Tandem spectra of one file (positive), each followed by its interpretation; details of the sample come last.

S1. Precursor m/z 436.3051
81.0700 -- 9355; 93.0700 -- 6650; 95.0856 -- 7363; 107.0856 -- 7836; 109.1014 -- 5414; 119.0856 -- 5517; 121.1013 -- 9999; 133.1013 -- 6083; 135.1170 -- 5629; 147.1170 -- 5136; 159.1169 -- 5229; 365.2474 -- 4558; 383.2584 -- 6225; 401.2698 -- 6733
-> Ion formula C25H42NO5+; adduct and structure open. Class: Prenol lipids. Confidence 0.99. Elutes at 4.8 min.
Annotated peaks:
m/z 81.0700 C6H9+
m/z 93.0700 C7H9+
m/z 95.0856 C7H11+
m/z 107.0856 C8H11+
m/z 109.1014 C8H13+
m/z 119.0856 C9H11+
m/z 133.1013 C10H13+
m/z 135.1170 C10H15+
m/z 147.1170 C11H15+
m/z 159.1169 C12H15+
m/z 365.2474 C25H33O2+ (loss of H9NO3)
m/z 383.2584 C25H35O3+ (loss of 2 H2O + NH3)
m/z 401.2698 C25H37O4+ (loss of H2O + NH3)

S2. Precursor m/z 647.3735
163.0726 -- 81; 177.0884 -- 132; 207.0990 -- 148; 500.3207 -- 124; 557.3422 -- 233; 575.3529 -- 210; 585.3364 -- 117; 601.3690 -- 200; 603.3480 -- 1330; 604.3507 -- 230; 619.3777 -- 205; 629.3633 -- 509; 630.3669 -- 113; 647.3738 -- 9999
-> C30H52N6NaO8+; most likely C30H52N6O8 as [M+Na]+. No structure assigned. Class: Carboxylic acids and derivatives. Confidence 0.97. Elutes at 4.8 min.
Annotated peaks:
m/z 557.3422 C27H46N6NaO5+ (loss of C3H6O3)
m/z 575.3529 C27H48N6NaO6+ (loss of C3H4O2)
m/z 585.3364 C28H46N6NaO6+ (loss of C2H6O2)
m/z 601.3690 C29H50N6NaO6+ (loss of CH2O2)
m/z 619.3777 C29H52N6NaO7+ (loss of CO)
m/z 629.3633 C30H50N6NaO7+ (loss of H2O)
m/z 647.3738 C30H52N6NaO8+ (precursor)

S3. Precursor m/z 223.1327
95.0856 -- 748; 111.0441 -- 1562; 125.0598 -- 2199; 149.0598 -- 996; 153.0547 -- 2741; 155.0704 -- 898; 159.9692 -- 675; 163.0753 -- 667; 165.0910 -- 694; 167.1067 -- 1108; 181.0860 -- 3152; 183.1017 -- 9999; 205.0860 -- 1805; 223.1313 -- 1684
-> Ion formula C13H19O3+; adduct and structure open. Confidence 1.00. Elutes at 4.8 min.
Annotated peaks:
m/z 95.0856 C7H11+ (loss of C6H8O3)
m/z 111.0441 C6H7O2+ (loss of C7H12O)
m/z 125.0598 C7H9O2+ (loss of C6H10O)
m/z 149.0598 C9H9O2+ (loss of C4H10O)
m/z 153.0547 C8H9O3+ (loss of C5H10)
m/z 155.0704 C8H11O3+ (loss of C5H8)
m/z 163.0753 C10H11O2+ (loss of C3H8O)
m/z 165.0910 C10H13O2+ (loss of C3H6O)
m/z 167.1067 C10H15O2+ (loss of C3H4O)
m/z 181.0860 C10H13O3+ (loss of C3H6)
m/z 183.1017 C10H15O3+ (loss of C3H4)
m/z 223.1313 C13H19O3+ (precursor)

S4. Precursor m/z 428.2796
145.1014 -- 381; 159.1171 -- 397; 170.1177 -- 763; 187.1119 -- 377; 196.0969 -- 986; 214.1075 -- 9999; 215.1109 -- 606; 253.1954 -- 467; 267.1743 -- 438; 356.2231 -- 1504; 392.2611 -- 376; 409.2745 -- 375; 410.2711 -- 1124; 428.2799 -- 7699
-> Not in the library, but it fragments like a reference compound (CCC(C)c1c(O)c(C(=O)C2C3C(C)CC(C)CC3C=CC2C2(C)OC2C)c(O)n1C) offset by -2.0157 = -H2. Likely C26H37NO4, observed as [M+H]+. The formula is firmer than the structure. Elutes at 4.9 min.
Annotated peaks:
m/z 145.1014 C11H13+
m/z 159.1171 C12H15+
m/z 170.1177 C9H16NO2+
m/z 187.1119 C13H15O+
m/z 196.0969 C10H14NO3+
m/z 214.1075 C10H16NO4+
m/z 356.2231 C22H30NO3+ (loss of C4H8O)
m/z 428.2799 C26H38NO4+ (precursor)

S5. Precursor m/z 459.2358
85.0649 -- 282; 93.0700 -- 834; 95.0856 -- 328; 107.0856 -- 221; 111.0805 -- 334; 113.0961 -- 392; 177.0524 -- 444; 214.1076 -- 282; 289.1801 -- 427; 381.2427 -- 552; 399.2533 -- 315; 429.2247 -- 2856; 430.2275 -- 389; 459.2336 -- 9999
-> C24H36NaO7+; most likely C24H36O7 as [M+Na]+. No structure assigned. Confidence 0.96. Elutes at 4.9 min.
Annotated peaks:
m/z 85.0649 C5H9O+
m/z 93.0700 C7H9+
m/z 95.0856 C7H11+
m/z 107.0856 C8H11+
m/z 111.0805 C7H11O+
m/z 113.0961 C7H13O+
m/z 177.0524 C8H10NaO3+
m/z 289.1801 C18H25O3+ (loss of C6H11NaO4)
m/z 429.2247 C23H34NaO6+ (loss of CH2O)
m/z 459.2336 C24H36NaO7+ (precursor)

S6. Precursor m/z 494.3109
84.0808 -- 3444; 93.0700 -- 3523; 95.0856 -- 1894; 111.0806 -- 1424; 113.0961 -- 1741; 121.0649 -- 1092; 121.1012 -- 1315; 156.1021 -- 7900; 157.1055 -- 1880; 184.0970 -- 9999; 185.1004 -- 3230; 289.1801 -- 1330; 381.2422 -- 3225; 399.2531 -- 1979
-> Ion formula C27H44NO7+; adduct and structure open. Confidence 1.00. Elutes at 4.9 min.
Annotated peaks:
m/z 93.0700 C7H9+
m/z 95.0856 C7H11+
m/z 111.0806 C7H11O+
m/z 113.0961 C7H13O+
m/z 121.0649 C8H9O+
m/z 156.1021 C8H14NO2+
m/z 184.0970 C9H14NO3+
m/z 289.1801 C18H25O3+
m/z 381.2422 C25H33O3+ (loss of C2H11NO4)
m/z 399.2531 C25H35O4+ (loss of C2H9NO3)

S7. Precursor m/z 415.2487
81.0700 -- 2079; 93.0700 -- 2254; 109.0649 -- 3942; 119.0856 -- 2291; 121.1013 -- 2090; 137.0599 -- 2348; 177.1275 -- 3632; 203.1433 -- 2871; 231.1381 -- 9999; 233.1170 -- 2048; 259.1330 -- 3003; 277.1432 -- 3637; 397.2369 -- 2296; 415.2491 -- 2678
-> Tentative composition C25H35O5+. Another ion of the same compound would help confirm this. Confidence 0.80. Elutes at 5.0 min.
Annotated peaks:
m/z 81.0700 C6H9+
m/z 93.0700 C7H9+
m/z 109.0649 C7H9O+
m/z 119.0856 C9H11+
m/z 137.0599 C8H9O2+
m/z 177.1275 C12H17O+
m/z 203.1433 C14H19O+
m/z 231.1381 C15H19O2+ (loss of C10H16O3)
m/z 233.1170 C14H17O3+ (loss of C11H18O2)
m/z 259.1330 C16H19O3+ (loss of C9H16O2)
m/z 277.1432 C16H21O4+ (loss of C9H14O)
m/z 397.2369 C25H33O4+ (loss of H2O)
m/z 415.2491 C25H35O5+ (precursor)

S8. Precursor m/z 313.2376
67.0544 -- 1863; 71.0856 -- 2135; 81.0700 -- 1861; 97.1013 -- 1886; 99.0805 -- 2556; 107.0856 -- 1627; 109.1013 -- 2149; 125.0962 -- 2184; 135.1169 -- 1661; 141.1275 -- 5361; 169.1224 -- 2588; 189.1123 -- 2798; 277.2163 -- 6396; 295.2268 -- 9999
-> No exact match. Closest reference: FA 18:2;O3 ([M+H-H2O]+ 311.2217), shifted by +2.0157 (+H2). Ion formula C18H33O4+. The formula is firmer than the structure. Elutes at 5.0 min.
Annotated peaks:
m/z 67.0544 C5H7+
m/z 71.0856 C5H11+
m/z 81.0700 C6H9+
m/z 97.1013 C7H13+
m/z 99.0805 C6H11O+
m/z 107.0856 C8H11+
m/z 109.1013 C8H13+
m/z 125.0962 C8H13O+ (loss of C10H20O3)
m/z 135.1169 C10H15+ (loss of C8H18O4)
m/z 277.2163 C18H29O2+ (loss of 2 H2O)
m/z 295.2268 C18H31O3+ (loss of H2O)

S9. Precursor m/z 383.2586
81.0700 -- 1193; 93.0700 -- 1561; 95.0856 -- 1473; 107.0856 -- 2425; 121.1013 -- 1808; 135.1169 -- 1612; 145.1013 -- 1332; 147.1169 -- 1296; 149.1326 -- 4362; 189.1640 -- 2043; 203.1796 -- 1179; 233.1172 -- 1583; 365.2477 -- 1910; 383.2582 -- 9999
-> Ion formula C25H35O3+; adduct and structure open. Confidence 0.96. Elutes at 5.0 min.
Annotated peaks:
m/z 81.0700 C6H9+
m/z 93.0700 C7H9+
m/z 95.0856 C7H11+
m/z 107.0856 C8H11+
m/z 135.1169 C10H15+
m/z 145.1013 C11H13+
m/z 147.1169 C11H15+
m/z 149.1326 C11H17+
m/z 189.1640 C14H21+ (loss of C11H14O3)
m/z 203.1796 C15H23+ (loss of C10H12O3)
m/z 233.1172 C14H17O3+ (loss of C11H18)
m/z 365.2477 C25H33O2+ (loss of H2O)
m/z 383.2582 C25H35O3+ (precursor)

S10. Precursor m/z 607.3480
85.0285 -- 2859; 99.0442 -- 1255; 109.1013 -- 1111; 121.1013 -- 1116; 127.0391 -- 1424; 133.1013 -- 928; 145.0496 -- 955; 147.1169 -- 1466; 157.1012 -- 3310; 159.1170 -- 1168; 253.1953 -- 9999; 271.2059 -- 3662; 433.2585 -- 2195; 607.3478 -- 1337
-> C33H51O10+; most likely C33H50O10 as [M+H]+. No structure assigned. Class: Steroids and steroid derivatives. Confidence 0.99. Elutes at 5.0 min.
Annotated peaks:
m/z 85.0285 C4H5O2+
m/z 99.0442 C5H7O2+
m/z 109.1013 C8H13+
m/z 127.0391 C6H7O3+
m/z 133.1013 C10H13+
m/z 145.0496 C6H9O4+
m/z 147.1169 C11H15+
m/z 157.1012 C12H13+
m/z 159.1170 C12H15+
m/z 253.1953 C19H25+
m/z 271.2059 C19H27O+
m/z 433.2585 C25H37O6+ (loss of C8H14O4)
m/z 607.3478 C33H51O10+ (precursor)

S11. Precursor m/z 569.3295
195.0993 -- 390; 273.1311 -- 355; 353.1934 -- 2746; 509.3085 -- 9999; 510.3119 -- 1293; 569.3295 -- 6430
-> C28H50NaO10+; most likely C28H50O10 as [M+Na]+. No structure assigned. Class: Prenol lipids. Confidence 0.99. Elutes at 5.0 min.
Annotated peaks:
m/z 353.1934 C17H30NaO6+
m/z 509.3085 C26H46NaO8+ (loss of C2H4O2)
m/z 569.3295 C28H50NaO10+ (precursor)
Chance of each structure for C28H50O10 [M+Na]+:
Cosmosporaside H, CC(=O)OC(CC(O)C(C)(O)CCC=C(C)C)C(C)=CCOC(C(O)CO)C(O)C(CO)OCC=C(C)C, p=18%
not listed, p=82%

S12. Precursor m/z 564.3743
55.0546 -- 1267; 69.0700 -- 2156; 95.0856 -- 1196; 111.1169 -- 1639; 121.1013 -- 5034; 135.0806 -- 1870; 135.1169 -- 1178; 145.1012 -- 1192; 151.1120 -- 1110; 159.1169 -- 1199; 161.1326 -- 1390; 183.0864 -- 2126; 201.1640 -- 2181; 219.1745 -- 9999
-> C28H54NO10+; most likely C28H50O10 as [M+NH4]+. No structure assigned. Class: Prenol lipids. Confidence 0.99. Elutes at 5.0 min.
Annotated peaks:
m/z 55.0546 C4H7+
m/z 69.0700 C5H9+
m/z 95.0856 C7H11+
m/z 111.1169 C8H15+
m/z 135.0806 C9H11O+
m/z 135.1169 C10H15+
m/z 145.1012 C11H13+
m/z 151.1120 C10H15O+
m/z 159.1169 C12H15+
m/z 161.1326 C12H17+
m/z 183.0864 C6H15O6+
m/z 201.1640 C15H21+
m/z 219.1745 C15H23O+

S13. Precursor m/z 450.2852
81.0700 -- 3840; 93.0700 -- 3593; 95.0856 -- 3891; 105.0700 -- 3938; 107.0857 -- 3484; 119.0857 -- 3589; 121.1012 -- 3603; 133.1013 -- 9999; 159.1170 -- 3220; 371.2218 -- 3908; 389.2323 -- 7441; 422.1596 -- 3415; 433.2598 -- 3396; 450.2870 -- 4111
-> Ion formula C25H40NO6+; adduct and structure open. Confidence 1.00. Elutes at 5.1 min.
Annotated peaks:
m/z 81.0700 C6H9+
m/z 93.0700 C7H9+
m/z 95.0856 C7H11+
m/z 105.0700 C8H9+
m/z 107.0857 C8H11+
m/z 119.0857 C9H11+
m/z 133.1013 C10H13+
m/z 159.1170 C12H15+
m/z 371.2218 C23H31O4+ (loss of C2H9NO2)
m/z 389.2323 C23H33O5+ (loss of C2H7NO)
m/z 433.2598 C25H37O6+ (loss of NH3)
m/z 450.2870 C25H40NO6+ (precursor)

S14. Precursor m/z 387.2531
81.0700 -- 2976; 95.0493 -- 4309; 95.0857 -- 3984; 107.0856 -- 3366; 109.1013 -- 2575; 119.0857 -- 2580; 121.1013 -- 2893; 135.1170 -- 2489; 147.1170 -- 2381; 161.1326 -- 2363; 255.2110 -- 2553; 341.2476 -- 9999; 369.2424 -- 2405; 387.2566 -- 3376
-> Ion formula C24H35O4+; adduct and structure open. Confidence 0.96. Elutes at 5.1 min.
Annotated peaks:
m/z 81.0700 C6H9+
m/z 95.0493 C6H7O+
m/z 95.0857 C7H11+
m/z 107.0856 C8H11+
m/z 109.1013 C8H13+
m/z 119.0857 C9H11+
m/z 135.1170 C10H15+
m/z 147.1170 C11H15+
m/z 161.1326 C12H17+
m/z 255.2110 C19H27+ (loss of C5H8O4)
m/z 341.2476 C23H33O2+ (loss of CH2O2)
m/z 369.2424 C24H33O3+ (loss of H2O)
m/z 387.2566 C24H35O4+ (precursor)

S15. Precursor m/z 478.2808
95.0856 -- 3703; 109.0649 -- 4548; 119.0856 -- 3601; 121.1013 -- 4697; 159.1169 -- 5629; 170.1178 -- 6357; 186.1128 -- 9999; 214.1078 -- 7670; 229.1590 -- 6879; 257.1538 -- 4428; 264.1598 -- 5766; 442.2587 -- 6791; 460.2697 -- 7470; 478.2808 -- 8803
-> Ion formula C26H40NO7+; adduct and structure open. Confidence 0.97. Elutes at 5.1 min.
Annotated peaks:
m/z 95.0856 C7H11+
m/z 109.0649 C7H9O+
m/z 119.0856 C9H11+
m/z 159.1169 C12H15+
m/z 170.1178 C9H16NO2+
m/z 186.1128 C9H16NO3+
m/z 214.1078 C10H16NO4+
m/z 229.1590 C16H21O+
m/z 257.1538 C17H21O2+
m/z 264.1598 C15H22NO3+
m/z 442.2587 C26H36NO5+ (loss of 2 H2O)
m/z 460.2697 C26H38NO6+ (loss of H2O)
m/z 478.2808 C26H40NO7+ (precursor)

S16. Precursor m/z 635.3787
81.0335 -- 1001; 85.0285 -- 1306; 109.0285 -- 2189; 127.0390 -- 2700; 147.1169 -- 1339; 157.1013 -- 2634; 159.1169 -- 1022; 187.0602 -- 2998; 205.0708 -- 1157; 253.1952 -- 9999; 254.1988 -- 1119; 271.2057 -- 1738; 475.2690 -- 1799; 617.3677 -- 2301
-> C35H55O10+; most likely C35H54O10 as [M+H]+. No structure assigned. Class: Steroids and steroid derivatives. Confidence 0.98. Elutes at 5.2 min.
Annotated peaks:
m/z 81.0335 C5H5O+
m/z 85.0285 C4H5O2+
m/z 109.0285 C6H5O2+
m/z 127.0390 C6H7O3+
m/z 147.1169 C11H15+
m/z 157.1013 C12H13+
m/z 159.1169 C12H15+
m/z 187.0602 C8H11O5+
m/z 205.0708 C8H13O6+
m/z 253.1952 C19H25+
m/z 271.2057 C19H27O+
m/z 475.2690 C27H39O7+ (loss of C8H16O3)
m/z 617.3677 C35H53O9+ (loss of H2O)

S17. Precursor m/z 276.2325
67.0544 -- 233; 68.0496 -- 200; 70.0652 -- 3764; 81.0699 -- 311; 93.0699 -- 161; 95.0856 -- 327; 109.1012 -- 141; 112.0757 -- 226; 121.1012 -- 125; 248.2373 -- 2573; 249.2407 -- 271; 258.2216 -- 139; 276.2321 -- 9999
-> Ion formula C18H30NO+; adduct and structure open. Confidence 0.96. Elutes at 5.2 min.
Annotated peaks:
m/z 67.0544 C5H7+
m/z 68.0496 C4H6N+
m/z 70.0652 C4H8N+
m/z 81.0699 C6H9+ (loss of C12H21NO)
m/z 93.0699 C7H9+ (loss of C11H21NO)
m/z 95.0856 C7H11+ (loss of C11H19NO)
m/z 112.0757 C6H10NO+ (loss of C12H20)
m/z 248.2373 C17H30N+ (loss of CO)
m/z 276.2321 C18H30NO+ (precursor)

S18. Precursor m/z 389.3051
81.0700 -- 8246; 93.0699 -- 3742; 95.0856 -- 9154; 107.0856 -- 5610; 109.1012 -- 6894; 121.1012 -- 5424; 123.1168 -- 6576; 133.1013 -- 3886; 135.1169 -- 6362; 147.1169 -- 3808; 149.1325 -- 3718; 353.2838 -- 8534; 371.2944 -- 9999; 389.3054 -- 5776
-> Ion formula C25H41O3+; adduct and structure open. Confidence 1.00. Elutes at 5.2 min.
Annotated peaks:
m/z 81.0700 C6H9+
m/z 93.0699 C7H9+
m/z 95.0856 C7H11+
m/z 107.0856 C8H11+
m/z 109.1012 C8H13+
m/z 123.1168 C9H15+
m/z 133.1013 C10H13+
m/z 135.1169 C10H15+
m/z 147.1169 C11H15+
m/z 149.1325 C11H17+
m/z 353.2838 C25H37O+ (loss of 2 H2O)
m/z 371.2944 C25H39O2+ (loss of H2O)
m/z 389.3054 C25H41O3+ (precursor)

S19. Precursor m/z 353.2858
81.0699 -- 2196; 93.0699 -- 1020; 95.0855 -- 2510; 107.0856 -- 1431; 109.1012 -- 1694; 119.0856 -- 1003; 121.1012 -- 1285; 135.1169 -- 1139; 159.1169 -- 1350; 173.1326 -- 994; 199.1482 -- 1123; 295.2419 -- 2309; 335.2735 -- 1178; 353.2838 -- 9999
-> Tentative composition C25H37O+. Another ion of the same compound would help confirm this. Confidence 0.72. Co-elutes with S18, which gives this ion as a fragment: possibly formed in the source. Elutes at 5.2 min.
Annotated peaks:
m/z 81.0699 C6H9+
m/z 93.0699 C7H9+
m/z 95.0855 C7H11+
m/z 107.0856 C8H11+
m/z 109.1012 C8H13+
m/z 119.0856 C9H11+
m/z 135.1169 C10H15+
m/z 159.1169 C12H15+ (loss of C13H22O)
m/z 173.1326 C13H17+ (loss of C12H20O)
m/z 199.1482 C15H19+ (loss of C10H18O)
m/z 295.2419 C22H31+ (loss of C3H6O)
m/z 335.2735 C25H35+ (loss of H2O)
m/z 353.2838 C25H37O+ (precursor)

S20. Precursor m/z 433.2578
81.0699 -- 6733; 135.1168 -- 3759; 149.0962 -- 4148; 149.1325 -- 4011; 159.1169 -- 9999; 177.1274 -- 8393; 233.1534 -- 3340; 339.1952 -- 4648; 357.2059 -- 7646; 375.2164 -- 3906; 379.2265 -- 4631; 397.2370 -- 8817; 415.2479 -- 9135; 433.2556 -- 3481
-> Ion formula C25H37O6+; adduct and structure open. Confidence 1.00. Elutes at 5.2 min.
Annotated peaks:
m/z 81.0699 C6H9+
m/z 135.1168 C10H15+
m/z 149.0962 C10H13O+
m/z 149.1325 C11H17+
m/z 159.1169 C12H15+
m/z 177.1274 C12H17O+
m/z 233.1534 C15H21O2+
m/z 339.1952 C22H27O3+ (loss of C3H10O3)
m/z 357.2059 C22H29O4+ (loss of C3H8O2)
m/z 375.2164 C22H31O5+ (loss of C3H6O)
m/z 379.2265 C25H31O3+ (loss of 3 H2O)
m/z 397.2370 C25H33O4+ (loss of 2 H2O)
m/z 415.2479 C25H35O5+ (loss of H2O)
m/z 433.2556 C25H37O6+ (precursor)

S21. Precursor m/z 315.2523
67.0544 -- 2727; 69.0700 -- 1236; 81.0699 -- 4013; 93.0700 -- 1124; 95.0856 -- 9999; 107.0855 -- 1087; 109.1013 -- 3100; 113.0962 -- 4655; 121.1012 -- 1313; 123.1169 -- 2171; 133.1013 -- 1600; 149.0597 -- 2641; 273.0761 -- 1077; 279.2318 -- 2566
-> C18H35O4+; most likely C18H34O4 as [M+H]+. No structure assigned. Class: Fatty Acyls. Confidence 0.87. Elutes at 5.3 min.
Annotated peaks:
m/z 67.0544 C5H7+
m/z 69.0700 C5H9+
m/z 81.0699 C6H9+
m/z 93.0700 C7H9+
m/z 95.0856 C7H11+
m/z 107.0855 C8H11+
m/z 109.1013 C8H13+
m/z 113.0962 C7H13O+
m/z 123.1169 C9H15+ (loss of C9H20O4)
m/z 133.1013 C10H13+ (loss of C8H22O4)
m/z 279.2318 C18H31O2+ (loss of 2 H2O)

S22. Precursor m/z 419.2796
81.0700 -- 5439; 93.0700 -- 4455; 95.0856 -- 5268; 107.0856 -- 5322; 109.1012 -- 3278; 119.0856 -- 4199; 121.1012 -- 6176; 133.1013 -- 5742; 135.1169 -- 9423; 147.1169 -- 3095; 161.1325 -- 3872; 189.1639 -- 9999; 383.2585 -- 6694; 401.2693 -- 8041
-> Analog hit: terpestacin | CC1=CCC2(C)C(=O)C(O)=C(C(C)CO)C2CC=C(C)C(O)CCC(C)=CCC1 | [M+H-H2O]+ | delta +34.0055 | +H2O2. Ion formula C25H39O5+. The link is tentative. Elutes at 5.3 min.
Annotated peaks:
m/z 81.0700 C6H9+
m/z 93.0700 C7H9+
m/z 95.0856 C7H11+
m/z 107.0856 C8H11+
m/z 109.1012 C8H13+
m/z 119.0856 C9H11+
m/z 133.1013 C10H13+
m/z 135.1169 C10H15+
m/z 147.1169 C11H15+
m/z 161.1325 C12H17+
m/z 189.1639 C14H21+
m/z 383.2585 C25H35O3+ (loss of 2 H2O)
m/z 401.2693 C25H37O4+ (loss of H2O)

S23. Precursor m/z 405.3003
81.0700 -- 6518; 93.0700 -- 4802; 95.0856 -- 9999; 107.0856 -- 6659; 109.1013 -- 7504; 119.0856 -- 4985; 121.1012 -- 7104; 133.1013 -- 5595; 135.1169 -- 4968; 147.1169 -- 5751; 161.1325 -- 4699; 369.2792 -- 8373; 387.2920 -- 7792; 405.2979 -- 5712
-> Ion formula C25H41O4+; adduct and structure open. Confidence 0.98. Elutes at 5.3 min.
Annotated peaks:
m/z 81.0700 C6H9+
m/z 93.0700 C7H9+
m/z 95.0856 C7H11+
m/z 107.0856 C8H11+
m/z 109.1013 C8H13+
m/z 119.0856 C9H11+
m/z 133.1013 C10H13+
m/z 135.1169 C10H15+
m/z 147.1169 C11H15+
m/z 161.1325 C12H17+
m/z 369.2792 C25H37O2+ (loss of 2 H2O)
m/z 405.2979 C25H41O4+ (precursor)

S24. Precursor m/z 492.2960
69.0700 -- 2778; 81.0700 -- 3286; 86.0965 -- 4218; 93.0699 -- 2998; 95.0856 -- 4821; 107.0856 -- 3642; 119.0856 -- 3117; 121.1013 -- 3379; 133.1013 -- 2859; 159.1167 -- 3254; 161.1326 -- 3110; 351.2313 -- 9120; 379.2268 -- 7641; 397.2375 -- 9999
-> Ion formula C27H42NO7+; adduct and structure open. Confidence 1.00. Elutes at 5.3 min.
Annotated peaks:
m/z 69.0700 C5H9+
m/z 81.0700 C6H9+
m/z 93.0699 C7H9+
m/z 95.0856 C7H11+
m/z 107.0856 C8H11+
m/z 119.0856 C9H11+
m/z 133.1013 C10H13+
m/z 159.1167 C12H15+
m/z 161.1326 C12H17+
m/z 351.2313 C24H31O2+ (loss of C3H11NO5)
m/z 379.2268 C25H31O3+ (loss of C2H11NO4)
m/z 397.2375 C25H33O4+ (loss of C2H9NO3)

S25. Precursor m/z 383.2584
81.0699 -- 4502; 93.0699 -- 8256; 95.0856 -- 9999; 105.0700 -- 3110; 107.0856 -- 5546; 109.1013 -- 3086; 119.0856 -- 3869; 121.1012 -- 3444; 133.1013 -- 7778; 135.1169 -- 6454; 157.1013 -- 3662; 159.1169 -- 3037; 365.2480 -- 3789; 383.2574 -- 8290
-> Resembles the [M+H-H2O]+ spectrum of terpestacin (CC1=CCC2(C)C(=O)C(O)=C(C(C)CO)C2CC=C(C)C(O)CCC(C)=CCC1, m/z 385.2737); the precursor differs by -H2. Ion formula C25H35O3+. Treat the relationship as a lead only. Possibly an in-source product of S22. Elutes at 5.3 min.
Annotated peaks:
m/z 81.0699 C6H9+
m/z 93.0699 C7H9+
m/z 95.0856 C7H11+
m/z 105.0700 C8H9+
m/z 107.0856 C8H11+
m/z 109.1013 C8H13+
m/z 119.0856 C9H11+
m/z 133.1013 C10H13+
m/z 135.1169 C10H15+
m/z 157.1013 C12H13+
m/z 159.1169 C12H15+
m/z 365.2480 C25H33O2+ (loss of H2O)
m/z 383.2574 C25H35O3+ (precursor)

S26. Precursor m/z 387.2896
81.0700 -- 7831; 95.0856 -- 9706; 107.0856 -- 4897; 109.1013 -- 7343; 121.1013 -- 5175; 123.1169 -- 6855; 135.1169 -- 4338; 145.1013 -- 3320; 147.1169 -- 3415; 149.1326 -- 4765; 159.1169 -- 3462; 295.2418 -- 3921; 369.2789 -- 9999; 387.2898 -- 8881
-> Ion formula C25H39O3+; adduct and structure open. Class: Prenol lipids. Confidence 1.00. Co-elutes with S23, which gives this ion as a fragment: possibly formed in the source. Elutes at 5.4 min.
Annotated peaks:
m/z 81.0700 C6H9+
m/z 95.0856 C7H11+
m/z 107.0856 C8H11+
m/z 109.1013 C8H13+
m/z 123.1169 C9H15+
m/z 135.1169 C10H15+
m/z 145.1013 C11H13+
m/z 147.1169 C11H15+
m/z 149.1326 C11H17+
m/z 159.1169 C12H15+
m/z 295.2418 C22H31+ (loss of C3H8O3)
m/z 369.2789 C25H37O2+ (loss of H2O)
m/z 387.2898 C25H39O3+ (precursor)

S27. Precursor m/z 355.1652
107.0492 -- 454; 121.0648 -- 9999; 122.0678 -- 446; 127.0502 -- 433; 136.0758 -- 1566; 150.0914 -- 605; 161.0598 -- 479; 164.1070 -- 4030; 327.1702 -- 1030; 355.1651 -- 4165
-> Ion formula C20H23N2O4+; adduct and structure open. Class: Carboxylic acids and derivatives. Confidence 1.00. Elutes at 5.4 min.
Annotated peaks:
m/z 107.0492 C7H7O+
m/z 121.0648 C8H9O+
m/z 127.0502 C5H7N2O2+
m/z 136.0758 C8H10NO+
m/z 150.0914 C9H12NO+
m/z 161.0598 C10H9O2+ (loss of C10H14N2O2)
m/z 164.1070 C10H14NO+ (loss of C10H9NO3)
m/z 327.1702 C19H23N2O3+ (loss of CO)
m/z 355.1651 C20H23N2O4+ (precursor)

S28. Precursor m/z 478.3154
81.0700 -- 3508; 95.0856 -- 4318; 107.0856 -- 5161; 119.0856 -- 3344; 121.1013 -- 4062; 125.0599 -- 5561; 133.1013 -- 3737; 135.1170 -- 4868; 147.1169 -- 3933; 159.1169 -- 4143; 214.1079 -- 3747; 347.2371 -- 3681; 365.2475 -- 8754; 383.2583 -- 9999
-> Ion formula C27H44NO6+; adduct and structure open. Confidence 1.00. Elutes at 5.4 min.
Annotated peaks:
m/z 81.0700 C6H9+
m/z 95.0856 C7H11+
m/z 107.0856 C8H11+
m/z 119.0856 C9H11+
m/z 125.0599 C7H9O2+
m/z 133.1013 C10H13+
m/z 135.1170 C10H15+
m/z 147.1169 C11H15+
m/z 159.1169 C12H15+
m/z 214.1079 C10H16NO4+
m/z 347.2371 C25H31O+ (loss of C2H13NO5)
m/z 365.2475 C25H33O2+ (loss of C2H11NO4)
m/z 383.2583 C25H35O3+ (loss of C2H9NO3)

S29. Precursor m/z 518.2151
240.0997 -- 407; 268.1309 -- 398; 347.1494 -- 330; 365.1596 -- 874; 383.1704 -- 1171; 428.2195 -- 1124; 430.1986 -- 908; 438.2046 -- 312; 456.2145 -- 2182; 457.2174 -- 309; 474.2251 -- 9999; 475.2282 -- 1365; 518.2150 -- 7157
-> Ion formula C28H33NNaO7+; adduct and structure open. Class: Cytochalasans. Confidence 1.00. Elutes at 5.4 min.
Annotated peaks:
m/z 240.0997 C13H15NNaO2+
m/z 365.1596 C19H25O7+ (loss of C9H8NNa)
m/z 383.1704 C20H26NNaO5+•
m/z 428.2195 C26H31NNaO3+ (loss of C2H2O4)
m/z 430.1986 C25H29NNaO4+ (loss of C3H4O3)
m/z 456.2145 C27H31NNaO4+ (loss of CH2O3)
m/z 474.2251 C27H33NNaO5+ (loss of CO2)
m/z 518.2150 C28H33NNaO7+ (precursor)

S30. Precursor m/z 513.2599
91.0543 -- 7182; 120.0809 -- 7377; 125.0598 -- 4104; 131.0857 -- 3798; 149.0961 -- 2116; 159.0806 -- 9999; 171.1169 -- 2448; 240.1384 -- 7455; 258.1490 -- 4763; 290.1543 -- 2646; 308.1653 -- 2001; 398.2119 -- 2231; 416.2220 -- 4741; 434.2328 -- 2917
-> Formula C28H33NO7, ion [M+NH4]+. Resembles Cytochalasine (CC1CC=CC2C3OC3(C)C(C)C3C(Cc4ccccc4)NC(=O)C23OC(=O)OC=CC(C)(O)C1=O) but not peak for peak; possibly an isomer. Compound class: Alkaloids and derivatives / Cytochalasans. Elutes at 5.4 min.
Annotated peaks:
m/z 91.0543 C7H7+
m/z 120.0809 C8H10N+
m/z 125.0598 C7H9O2+
m/z 131.0857 C10H11+
m/z 159.0806 C11H11O+
m/z 171.1169 C13H15+
m/z 240.1384 C16H18NO+
m/z 258.1490 C16H20NO2+
m/z 290.1543 C20H20NO+
m/z 308.1653 C20H22NO2+
m/z 398.2119 C27H28NO2+ (loss of CH9NO5)
m/z 416.2220 C27H30NO3+ (loss of CH7NO4)
m/z 434.2328 C27H32NO4+ (loss of CH5NO3)

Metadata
Organism or sample type: Alternaria
Mass spectrometer: Q Exactive
Extract: ethyl acetate
Material: fungal culture extract
Method: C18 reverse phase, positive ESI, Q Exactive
Time: 3 weeks
Data set: Chemical and Genetic Fungal Diversity
Tags: LCMS, ALTERNARIA
